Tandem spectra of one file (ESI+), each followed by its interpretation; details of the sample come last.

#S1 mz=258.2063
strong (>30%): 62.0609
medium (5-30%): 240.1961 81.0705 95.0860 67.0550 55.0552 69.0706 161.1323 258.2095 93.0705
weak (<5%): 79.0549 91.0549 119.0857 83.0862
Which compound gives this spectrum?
Ion C14H28NO3+, likely [M+H]+ of C14H27NO3; structure open. CE 27.5.
Candidates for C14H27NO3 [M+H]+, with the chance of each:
- CCC(=O)CCCCCCCCC(=O)NCCO (in silico): 0.15
- CC(=O)CCCCCCCCCC(=O)NCCO (in silico): 0.04
- something else: 0.81
Assigned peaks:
- 258.2095 C14H28NO3+ precursor
- 240.1961 C14H26NO2+
- 161.1323 C12H17+
- 95.0860 C7H11+
- 93.0705 C7H9+
- 91.0549 C7H7+
- 81.0705 C6H9+
- 79.0549 C6H7+
- 69.0706 C5H9+
- 67.0550 C5H7+
- 62.0609 C2H8NO+
- 55.0552 C4H7+

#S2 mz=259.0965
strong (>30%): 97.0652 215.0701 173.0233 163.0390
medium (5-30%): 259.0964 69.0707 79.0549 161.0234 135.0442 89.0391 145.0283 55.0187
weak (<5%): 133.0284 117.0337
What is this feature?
The ion is C15H15O4+. CE 27.5.
Assigned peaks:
- 259.0964 C15H15O4+ precursor
- 215.0701 C13H11O3+
- 163.0390 C9H7O3+
- 161.0234 C9H5O3+
- 145.0283 C9H5O2+
- 135.0442 C8H7O2+
- 133.0284 C8H5O2+
- 117.0337 C8H5O+
- 97.0652 C6H9O+
- 89.0391 C7H5+
- 79.0549 C6H7+
- 69.0707 C5H9+
- 55.0187 C3H3O+

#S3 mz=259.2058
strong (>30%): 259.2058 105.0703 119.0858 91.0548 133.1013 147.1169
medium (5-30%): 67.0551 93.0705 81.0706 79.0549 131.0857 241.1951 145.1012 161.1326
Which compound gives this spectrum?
The ion is C18H27O+. CE 27.5.
Assigned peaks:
- 259.2058 C18H27O+ precursor
- 241.1951 C18H25+
- 161.1326 C12H17+
- 147.1169 C11H15+
- 145.1012 C11H13+
- 133.1013 C10H13+
- 131.0857 C10H11+
- 119.0858 C9H11+
- 105.0703 C8H9+
- 93.0705 C7H9+
- 91.0548 C7H7+
- 81.0706 C6H9+
- 79.0549 C6H7+
- 67.0551 C5H7+

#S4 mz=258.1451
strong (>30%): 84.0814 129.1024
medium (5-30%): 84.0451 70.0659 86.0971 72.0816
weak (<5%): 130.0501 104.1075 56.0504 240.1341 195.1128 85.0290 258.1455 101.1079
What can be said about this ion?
The ion is C11H20N3O4+. Likely class: Carboxylic acids and derivatives. CE 27.5.
Candidates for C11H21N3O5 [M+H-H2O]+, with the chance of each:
- gamma-Glutamyllysine, NCCCCC(NC(=O)CCC(N)C(=O)O)C(=O)O: 0.13
- something else: 0.87
Assigned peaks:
- 258.1455 C11H20N3O4+ precursor
- 130.0501 C5H8NO3+
- 129.1024 C6H13N2O+
- 104.1075 C5H14NO+
- 86.0971 C5H12N+
- 84.0814 C5H10N+
- 84.0451 C4H6NO+
- 72.0816 C4H10N+
- 70.0659 C4H8N+

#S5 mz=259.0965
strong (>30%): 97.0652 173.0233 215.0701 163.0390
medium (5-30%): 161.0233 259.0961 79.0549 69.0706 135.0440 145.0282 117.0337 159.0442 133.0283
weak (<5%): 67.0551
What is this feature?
The ion is C15H15O4+. CE 27.5.
Assigned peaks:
- 259.0961 C15H15O4+ precursor
- 215.0701 C13H11O3+
- 163.0390 C9H7O3+
- 161.0233 C9H5O3+
- 159.0442 C10H7O2+
- 145.0282 C9H5O2+
- 135.0440 C8H7O2+
- 133.0283 C8H5O2+
- 117.0337 C8H5O+
- 97.0652 C6H9O+
- 79.0549 C6H7+
- 69.0706 C5H9+
- 67.0551 C5H7+

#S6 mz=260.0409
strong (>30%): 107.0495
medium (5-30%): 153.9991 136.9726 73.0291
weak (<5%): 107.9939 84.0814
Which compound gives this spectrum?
Ion C10H14NO3S2+, likely [M+H]+ of C10H13NO3S2; structure open. Likely class: Carboxylic acids and derivatives. CE 27.5.
Candidates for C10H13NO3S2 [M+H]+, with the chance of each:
- NC(CSSCc1ccccc1O)C(=O)O (in silico): 0.13
- something else: 0.87
Assigned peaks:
- 153.9991 C3H8NO2S2+
- 136.9726 C3H5O2S2+
- 107.0495 C7H7O+
- 73.0291 C3H5O2+

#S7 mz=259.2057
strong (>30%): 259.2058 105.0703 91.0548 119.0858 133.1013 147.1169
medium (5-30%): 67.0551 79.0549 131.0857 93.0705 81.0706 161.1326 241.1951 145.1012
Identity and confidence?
The ion is C18H27O+. CE 27.5.
Assigned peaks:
- 259.2058 C18H27O+ precursor
- 241.1951 C18H25+
- 161.1326 C12H17+
- 147.1169 C11H15+
- 145.1012 C11H13+
- 133.1013 C10H13+
- 131.0857 C10H11+
- 119.0858 C9H11+
- 105.0703 C8H9+
- 93.0705 C7H9+
- 91.0548 C7H7+
- 81.0706 C6H9+
- 79.0549 C6H7+
- 67.0551 C5H7+

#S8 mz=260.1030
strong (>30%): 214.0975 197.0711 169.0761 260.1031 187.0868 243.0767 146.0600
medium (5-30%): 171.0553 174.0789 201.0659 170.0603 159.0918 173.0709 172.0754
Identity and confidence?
Ion C13H14N3O3+, likely [M+H]+ of C13H13N3O3; structure open. Likely class: Indoles and derivatives. CE 27.5.
Assigned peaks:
- 260.1031 C13H14N3O3+ precursor
- 243.0767 C13H11N2O3+
- 214.0975 C12H12N3O+
- 201.0659 C11H9N2O2+
- 197.0711 C12H9N2O+
- 187.0868 C11H11N2O+
- 174.0789 C10H10N2O+•
- 173.0709 C10H9N2O+
- 172.0754 C11H10NO+
- 171.0553 C10H7N2O+
- 170.0603 C11H8NO+
- 169.0761 C11H9N2+
- 159.0918 C10H11N2+
- 146.0600 C9H8NO+

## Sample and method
Species named by the depositors: Cucurbita moschata
MS platform: Q Exactive
Study: Reference metabolome of Cucurbita moschata, several tissues, redundant spectra removed
